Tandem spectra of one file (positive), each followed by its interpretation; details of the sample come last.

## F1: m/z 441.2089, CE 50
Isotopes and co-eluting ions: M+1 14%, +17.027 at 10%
95.0605:23[C5H7N2+] 110.0714:92[C5H8N3+] 122.0709:77[C6H8N3+] 167.0930:52[C7H11N4O+] 178.0611:57[C8H8N3O2+] 195.0880:100[C8H11N4O2+] 205.1621:12 389.2828:14
Result: Likely formula C18H28N6O7 ([M+H]+, ion C18H29N6O7+). Class: Polypeptides. Observed at 709 s.

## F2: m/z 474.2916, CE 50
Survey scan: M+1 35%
70.0651:8[C4H8N+] 72.0808:22[C4H10N+] 84.0443:7[C4H6NO+] 84.0807:100[C5H10N+] 101.1071:7[C5H13N2+] 121.0281:6[C7H5O2+] 129.1021:57[C6H13N2O+] 333.1482:6
Result: Likely formula C21H39N5O7 ([M+H]+, ion C21H40N5O7+). Observed at 711 s.

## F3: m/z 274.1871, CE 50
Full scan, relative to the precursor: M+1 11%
60.0555:17 70.0650:100[C4H8N+] 72.0807:5[C4H10N+] 98.0600:4 112.0869:9[C5H10N3+ (loss of C6H14N2O3)] 116.0705:3 152.1068:2 158.0925:2 175.1189:21[C6H15N4O2+ (loss of C5H9NO)] 211.1554:2 214.1556:3 215.1392:5[C10H19N2O3+ (loss of CH5N3)] 257.1610:9[C11H21N4O3+ (loss of NH3)] 274.1873:17[precursor]
Result: Likely formula C11H23N5O3 ([M+H]+, ion C11H24N5O3+). Class: Carboxylic acids and derivatives. Observed at 714 s.
Possible structures for C11H23N5O3 [M+H]+ (probability): Arg-Val, CC(C)C(NC(=O)C(N)CCCNC(=N)N)C(=O)O (0.16); none of these (0.84)

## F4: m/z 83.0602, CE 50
42.0338:3[C2H4N+ (loss of C2H3N)] 55.9024:1 56.0494:12[C3H6N+ (loss of HCN)] 66.0337:2[C4H4N+ (loss of NH3)] 83.0602:100[precursor]
Result: Likely formula C4H6N2 ([M+H]+, ion C4H7N2+). Class: Azoles. Observed at 714 s.
Possible structures for C4H6N2 [M+H]+ (probability): 1-Methylimidazole, Cn1ccnc1 (0.24); Fomepizole, Cc1cn[nH]c1 (0.04); none of these (0.72)

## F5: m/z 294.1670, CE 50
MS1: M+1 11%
69.0448:5[C3H5N2+] 70.0651:19[C4H8N+] 81.0448:14[C4H5N2+] 82.0527:5 83.0603:17[C4H7N2+] 84.0809:5[C5H10N+] 95.0604:9[C5H7N2+ (loss of C7H13N5O2)] 110.0712:58[C5H8N3+ (loss of C7H12N4O2)] 112.0865:8[C5H10N3+ (loss of C7H10N4O2)] 123.0553:8[C6H7N2O+ (loss of C6H13N5O)] 126.0426:5 140.0824:9[C6H10N3O+ (loss of C6H10N4O)] 149.0709:5[C8H9N2O+ (loss of C4H11N5O)] 153.0661:6[C7H9N2O2+ (loss of C5H11N5)] 154.0738:6 155.0813:14[C7H11N2O2+ (loss of C5H9N5)] 162.1022:8[C9H12N3+ (loss of C3H8N4O2)] 179.0931:11[C8H11N4O+ (loss of C4H9N3O)] 189.1134:6[C10H13N4+ (loss of C2H7N3O2)] 190.0978:13[C10H12N3O+ (loss of C2H8N4O)] 207.0875:10[C9H11N4O2+ (loss of C3H9N3)] 207.1242:19[C10H15N4O+ (loss of C2H5N3O)] 217.1086:6[C11H13N4O+ (loss of CH7N3O)] 234.1353:15[C11H16N5O+ (loss of CH4N2O)] 235.1189:100[C11H15N4O2+ (loss of CH5N3)] 249.1470:14 277.1406:43[C12H17N6O2+ (loss of NH3)] 294.1675:37[precursor]
Result: Likely formula C12H19N7O2 ([M+H]+, ion C12H20N7O2+). Class: Carboxylic acids and derivatives. Observed at 715 s.

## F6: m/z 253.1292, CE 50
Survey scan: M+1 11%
70.0650:100[C4H8N+ (loss of C7H9N3O3)] 83.0604:4[C4H7N2+ (loss of C7H10N2O3)] 93.0447:3 95.0601:5[C5H7N2+ (loss of C6H10N2O3)] 110.0712:90[C5H8N3+ (loss of C6H9NO3)] 156.0766:67[C6H10N3O2+ (loss of C5H7NO)] 162.1030:3 166.0611:3 235.1190:14[C11H15N4O2+ (loss of H2O)] 253.1288:3[precursor]
Result: The ion is C11H17N4O3+. Class: Carboxylic acids and derivatives. Observed at 716 s.

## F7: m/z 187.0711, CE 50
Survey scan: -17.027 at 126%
56.0496:5[C3H6N+ (loss of C4H5NO4)] 68.0493:17[C4H6N+ (loss of C3H5NO4)] 70.0650:41[C4H8N+ (loss of C3H3NO4)] 72.0808:10[C4H10N+ (loss of C3HNO4)] 84.0443:100[C4H6NO+ (loss of C3H5NO3)] 114.0555:8[C5H8NO2+ (loss of C2H3NO2)] 130.0498:73[C5H8NO3+ (loss of C2H3NO)] 158.1709:6 170.0454:38[C7H8NO4+ (loss of NH3)] 171.1888:5
Result: The ion is C7H11N2O4+. Observed at 716 s.
Possible structures (probability): glycyl-glutamate, NCC(=O)NC(CCC(=O)O)C(=O)O as [M+H-H2O]+ (0.13); NCC(=O)N1C(=O)CCC1C(=O)O as [M+H]+ (in silico) (0.13); none of these (0.74)

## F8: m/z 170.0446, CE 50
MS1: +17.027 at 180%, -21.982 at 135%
40.9477:9 68.0494:100[C4H6N+ (loss of C3H2O4)] 70.0649:8[C4H8N+ (loss of C3O4)] 84.0443:54[C4H6NO+ (loss of C3H2O3)] 96.0445:18[C5H6NO+ (loss of C2H2O3)] 114.0551:28[C5H8NO2+ (loss of C2O2)] 124.0398:9[C6H6NO2+ (loss of CH2O2)] 170.0447:47[precursor]
Result: The ion is C7H8NO4+. May be an in-source fragment. Observed at 717 s.

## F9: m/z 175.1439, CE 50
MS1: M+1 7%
46.0650:6[C2H8N+ (loss of C6H11NO2)] 56.0496:3[C3H6N+ (loss of C5H13NO2)] 60.0555:14 67.0542:4[C5H7+ (loss of C3H12N2O2)] 70.0650:47 72.0807:4 84.0807:100[C5H10N+ (loss of C3H9NO2)] 85.0648:3[C5H9O+ (loss of C3H10N2O)] 112.0760:2 116.0706:8 130.0862:21[C6H12NO2+ (loss of C2H7N)] 130.0973:4 130.1222:9[C7H16NO+ (loss of CH3NO)] 175.1442:8[precursor]
Result: Level 3: C8H18N2O2 | [M+H]+ | N6,N6-Dimethyllysine or isomer | CN(C)CCCCC(N)C(=O)O. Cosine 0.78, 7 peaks. Observed at 718 s.

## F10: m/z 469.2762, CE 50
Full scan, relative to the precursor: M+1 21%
70.0650:100[C4H8N+] 77.9880:2 84.0809:11[C5H10N+] 110.0722:3 127.0865:9[C6H11N2O+] 129.1024:7[C6H13N2O+] 130.0862:3 141.1023:10[C7H13N2O+] 145.0700:2 147.1130:5[C6H15N2O2+] 155.0811:6[C7H11N2O2+] 169.0978:5[C8H13N2O2+] 226.1183:3 226.1538:6 244.1654:12[C11H22N3O3+] 301.1880:15 372.2229:6[C16H30N5O5+ (loss of C5H7NO)] 469.2757:11[precursor]
Result: Likely formula C21H36N6O6 ([M+H]+, ion C21H37N6O6+). Class: Polypeptides. Observed at 719 s.
Possible structures for C21H36N6O6 [M+H]+ (probability): CC(NC(=O)C1CCCN1)C(=O)NCC(=O)N1CCCC1C(=O)NC(CCCCN)C(=O)O (in silico) (0.22); none of these (0.78)

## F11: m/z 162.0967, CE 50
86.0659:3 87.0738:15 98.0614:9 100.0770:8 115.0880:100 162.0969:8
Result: Unassigned. Observed at 720 s.

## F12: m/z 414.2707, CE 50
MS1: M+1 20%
56.0296:5 68.0740:4 70.0650:100[C4H8N+] 72.0808:13[C4H10N+] 84.0806:70[C5H10N+] 129.1028:14[C6H13N2O+] 132.9237:4 169.1333:25[C9H17N2O+] 197.1284:14[C10H17N2O2+] 218.1341:4 226.1567:4 286.1762:9[C13H24N3O4+ (loss of C6H12N2O)] 334.3779:5
Result: Likely formula C19H35N5O5 ([M+H]+, ion C19H36N5O5+). Class: Polypeptides. Observed at 721 s.
Possible structures for C19H35N5O5 [M+H]+ (probability): CC(NC(=O)C(NC(=O)C1CCCN1C(=O)C(N)CCCCN)C(C)C)C(=O)O (in silico) (0.20); none of these (0.80)

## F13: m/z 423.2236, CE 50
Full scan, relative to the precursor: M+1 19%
84.0446:13[C4H6NO+] 84.0807:100[C5H10N+] 120.0806:6[C8H10N+] 129.1021:98[C6H13N2O+] 240.1336:6[C11H18N3O3+ (loss of C9H13NO3)] 383.7482:4
Result: Likely formula C20H30N4O6 ([M+H]+, ion C20H31N4O6+). Observed at 723 s.
Possible structures for C20H30N4O6 [M+H]+ (probability): Glu-Lys-Phe, NCCCCC(NC(=O)C(N)CCC(=O)O)C(=O)NC(Cc1ccccc1)C(=O)O (0.45); Lys-Glu-Phe, NCCCCC(N)C(=O)NC(CCC(=O)O)C(=O)NC(Cc1ccccc1)C(=O)O (0.04); none of these (0.51)

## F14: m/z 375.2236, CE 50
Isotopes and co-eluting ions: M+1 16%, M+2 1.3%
55.0542:7[C4H7+] 56.0495:4 70.0651:10[C4H8N+] 72.0807:93[C4H10N+] 84.0443:36[C4H6NO+] 84.0807:100[C5H10N+] 86.0964:3 102.0549:21[C4H8NO2+] 129.1021:29[C6H13N2O+] 130.0862:50[C6H12NO2+] 138.0911:13[C8H12NO+] 147.1128:43[C6H15N2O2+] 155.1182:2 156.1018:10[C8H14NO2+] 183.1127:30[C9H15N2O2+ (loss of C7H16N2O4)] 201.1232:29[C9H17N2O3+ (loss of C7H14N2O3)] 246.1806:8[C11H24N3O3+ (loss of C5H7NO3)] 357.2129:17[C16H29N4O5+ (loss of H2O)]
Result: Likely formula C16H30N4O6 ([M+H]+, ion C16H31N4O6+). Class: Polypeptides. Observed at 723 s.
Possible structures for C16H30N4O6 [M+H]+ (probability): glutamylvalyllysine, CC(C)C(NC(=O)C(N)CCC(=O)O)C(=O)NC(CCCCN)C(=O)O (0.54); none of these (0.46)

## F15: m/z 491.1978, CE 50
55.0544:11[C4H7+] 70.0287:12[C3H4NO+] 72.0807:100[C4H10N+] 84.0441:53[C4H6NO+] 84.0806:23[C5H10N+] 86.0965:17[C5H12N+] 102.0552:41[C4H8NO2+] 109.9085:9 128.0637:10 130.0500:20[C5H8NO3+] 215.1032:11[C9H15N2O4+] 217.0822:26[C8H13N2O5+] 228.8422:9 245.0772:17[C9H13N2O6+] 464.8369:10
Result: Likely formula C19H30N4O11 ([M+H]+, ion C19H31N4O11+). Observed at 724 s.
Possible structures for C19H30N4O11 [M+H]+ (probability): CC(C)C(N)C(=O)NC(CC(=O)O)C(=O)NC(CCC(=O)O)C(=O)NC(CCC(=O)O)C(=O)O (in silico) (0.06); CC(C)C(N)C(=O)NC(CCC(=O)O)C(=O)NC(CC(=O)O)C(=O)NC(CCC(=O)O)C(=O)O (in silico) (0.04); none of these (0.90)

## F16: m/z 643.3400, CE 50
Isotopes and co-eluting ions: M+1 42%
70.0651:100[C4H8N+] 72.0809:9[C4H10N+] 84.0446:5[C4H6NO+] 84.0807:63[C5H10N+] 110.9143:3 111.0912:4[C6H11N2+] 127.0867:21[C6H11N2O+] 129.1024:41[C6H13N2O+] 141.1019:7[C7H13N2O+] 155.0818:15[C7H11N2O2+] 169.1341:14[C9H17N2O+] 186.1236:6[C8H16N3O2+] 195.1125:4 196.1076:3 197.1294:5 205.0967:5[C11H13N2O2+] 223.1452:4 226.1554:4[C11H20N3O2+] 254.1501:6[C12H20N3O3+] 266.1136:5[C12H16N3O4+] 272.1604:11[C12H22N3O4+] 287.1106:3 297.1570:9[C14H17N8+] 315.1662:5[C13H23N4O5+] 337.1875:10 643.3445:9[precursor]
Result: The ion is C27H47N8O10+. Class: Polypeptides. Observed at 726 s.

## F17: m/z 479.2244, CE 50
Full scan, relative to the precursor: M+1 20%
70.0650:100[C4H8N+] 83.0603:9[C4H7N2+] 110.0713:73[C5H8N3+] 111.0453:5 116.0706:21[C5H10NO2+] 159.0719:5 176.0815:10[C9H10N3O+] 210.9910:5 213.1237:44[C10H17N2O3+] 239.1141:15[C10H15N4O3+] 267.1087:11[C11H15N4O4+]
Result: Likely formula C21H30N6O7 ([M+H]+, ion C21H31N6O7+). Class: Polypeptides. Observed at 726 s.

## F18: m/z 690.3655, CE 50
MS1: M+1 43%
74.0602:16[C3H8NO+] 84.0806:100[C5H10N+] 86.0961:60[C5H12N+] 129.1027:18[C6H13N2O+] 142.1221:13[C8H16NO+] 147.1135:22[C6H15N2O2+] 258.3170:13 262.1388:32[C10H20N3O5+] 377.1669:32[C14H25N4O8+] 487.9271:14
Result: Likely formula C29H51N7O12 ([M+H]+, ion C29H52N7O12+). Observed at 729 s.

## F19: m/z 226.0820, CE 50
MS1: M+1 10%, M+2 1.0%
70.0652:12[C4H8N+ (loss of C5H4N2O4)] 81.0447:5[C4H5N2+ (loss of C5H7NO4)] 92.0496:11[C6H6N+ (loss of C3H6N2O4)] 93.0334:5[C6H5O+ (loss of C3H7N3O3)] 93.0448:4 94.0651:6[C6H8N+ (loss of C3H4N2O4)] 95.0603:10[C5H7N2+ (loss of C4H5NO4)] 105.0450:4 107.0604:19[C6H7N2+ (loss of C3H5NO4)] 109.0759:4[C6H9N2+ (loss of C3H3NO4)] 119.0602:63[C7H7N2+ (loss of C2H5NO4)] 121.0757:23[C7H9N2+ (loss of C2H3NO4)] 122.0712:45[C6H8N3+ (loss of C3H4O4)] 123.0551:24[C6H7N2O+ (loss of C3H5NO3)] 125.0712:10[C6H9N2O+ (loss of C3H3NO3)] 134.0711:100[C7H8N3+ (loss of C2H4O4)] 135.0553:5[C7H7N2O+ (loss of C2H5NO3)] 136.0867:33[C7H10N3+ (loss of C2H2O4)] 137.0708:3 138.8861:4 147.0553:54[C8H7N2O+ (loss of CH5NO3)] 154.0744:4 164.0817:74[C8H10N3O+ (loss of CH2O3)] 165.0655:11[C8H9N2O2+ (loss of CH3NO2)] 180.0766:94[C8H10N3O2+ (loss of CH2O2)] 182.0926:9[C8H12N3O2+ (loss of CO2)] 209.1277:16 226.0840:3[precursor]
Result: Likely formula C9H11N3O4 ([M+H]+, ion C9H12N3O4+). Observed at 730 s.
Possible structures for C9H11N3O4 [M+H]+ (probability): 3-[(3S)-3-amino-3-carboxypropyl]pyrazine-2-carboxylic acid, NC(CCc1nccnc1C(=O)O)C(=O)O (0.09); 2-[5-(2-aminoethyl)-1H-imidazol-2-yl]but-2-enedioic acid, NCCc1cnc(C(=CC(=O)O)C(=O)O)[nH]1 (0.03); none of these (0.88)

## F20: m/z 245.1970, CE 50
56.0495:4[C3H6N+ (loss of C8H19N3O2)] 69.0696:6[C5H9+ (loss of C6H16N4O2)] 70.0649:26[C4H8N+ (loss of C7H17N3O2)] 72.0809:5[C4H10N+ (loss of C7H15N3O2)] 84.0807:74[C5H10N+ (loss of C6H15N3O2)] 86.0963:100[C5H12N+ (loss of C6H13N3O2)] 99.0949:2 129.1022:13[C6H13N2O+ (loss of C5H12N2O)] 130.9698:3 201.9757:3 205.9748:3
Result: The ion is C11H25N4O2+. Class: Carboxylic acids and derivatives. Observed at 730 s.

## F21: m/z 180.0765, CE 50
66.9403:5 89.8751:5 93.0458:5 101.0866:4 134.0712:100[C7H8N3+ (loss of CH2O2)] 180.0771:37[precursor]
Result: Likely formula C8H9N3O2 ([M+H]+, ion C8H10N3O2+). Observed at 730 s.
Possible structures for C8H9N3O2 [M+H]+ (probability): 5,6,7,8-tetrahydropyrido[3,4-b]pyrazine-7-carboxylic acid, O=C(O)C1Cc2nccnc2CN1 (0.07); 5-amino-5-hydroxy-7-methyl-3H-benzimidazol-4-one, CC1=CC(N)(O)C(=O)c2[nH]cnc21 (0.04); none of these (0.89)

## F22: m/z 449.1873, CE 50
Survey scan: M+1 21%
56.0494:15[C3H6N+] 58.0649:9[C3H8N+] 70.0287:20[C3H4NO+] 70.0651:59[C4H8N+] 72.0807:88[C4H10N+] 74.0235:18[C2H4NO2+] 74.0601:37[C3H8NO+] 84.0448:9[C4H6NO+] 84.0808:11[C5H10N+] 88.0390:23[C3H6NO2+] 101.0709:23[C4H9N2O+] 128.1071:25[C7H14NO+] 134.0451:31[C4H8NO4+] 173.1285:100[C8H17N2O2+] 249.0719:28[C8H13N2O7+] 306.7838:9
Result: Likely formula C17H28N4O10 ([M+H]+, ion C17H29N4O10+). Class: Polypeptides. Observed at 733 s.
Possible structures for C17H28N4O10 [M+H]+ (probability): CC(C)C(NC(=O)C(N)C(C)O)C(=O)NC(CC(=O)O)C(=O)NC(CC(=O)O)C(=O)O (in silico) (0.09); CC(C)C(NC(=O)C(N)C(C)O)C(=O)NC(CC(=O)NC(CC(=O)O)C(=O)O)C(=O)O (in silico) (0.04); none of these (0.87)

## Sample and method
Organism or sample type: Escherichia coli
Acquired on: Thermo Orbitrap Exploris 240
This injection: material: culture supernatant; strain: clinical isolate; time: 2 h; dose: 4x MIC
Project: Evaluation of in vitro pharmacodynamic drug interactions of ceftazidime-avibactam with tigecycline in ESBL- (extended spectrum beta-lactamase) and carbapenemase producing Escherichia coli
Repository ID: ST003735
